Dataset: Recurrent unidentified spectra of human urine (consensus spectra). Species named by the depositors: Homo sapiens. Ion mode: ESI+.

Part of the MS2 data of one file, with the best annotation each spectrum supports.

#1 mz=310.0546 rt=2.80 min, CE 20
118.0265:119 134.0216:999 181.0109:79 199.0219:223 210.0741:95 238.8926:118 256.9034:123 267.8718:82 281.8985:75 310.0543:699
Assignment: Likely formula C11H13NO8 ([M+Na]+, ion C11H13NNaO8+).
Peaks:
- 310.0543: precursor
- 210.0741: C8H13NNaO4+ loss of C3O4
- 199.0219: C6H8NaO6+
- 181.0109: C6H6NaO5+
- 134.0216: C5H5NNaO2+
- 118.0265: C5H5NNaO+
Structure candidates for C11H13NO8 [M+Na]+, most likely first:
- O=C(O)C1OC(On2ccccc2=O)C(O)C(O)C1O (in silico) (0.11)
- something else (0.89)

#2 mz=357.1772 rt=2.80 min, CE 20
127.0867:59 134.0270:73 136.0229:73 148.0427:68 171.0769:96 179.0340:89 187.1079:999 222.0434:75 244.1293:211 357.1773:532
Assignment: Likely formula C15H24N4O6 ([M+H]+, ion C15H25N4O6+).
Peaks:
- 357.1773: precursor
- 244.1293: C10H18N3O4+
- 187.1079: C8H15N2O3+
- 179.0340: C9H7O4+
- 171.0769: C7H11N2O3+
- 127.0867: C6H11N2O+

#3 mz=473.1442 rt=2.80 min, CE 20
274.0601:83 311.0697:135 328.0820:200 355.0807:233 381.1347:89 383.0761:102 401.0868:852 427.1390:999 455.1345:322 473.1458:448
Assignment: Formula C18H17FN10O5 ([M+H]+), rings plus double bonds: 15. No structure assigned.
Peaks:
- 473.1458: precursor
- 455.1345: C18H16FN10O4+ loss of H2O
- 427.1390: C17H16FN10O3+ loss of CH2O2
- 401.0868: C14H10FN10O4+ loss of C4H8O
- 383.0761: C14H8FN10O3+ loss of C4H10O2
- 381.1347: C16H14FN10O+ loss of C2H4O4
- 311.0697: C14H8FN6O2+
- 274.0601: C9H5FN9O+
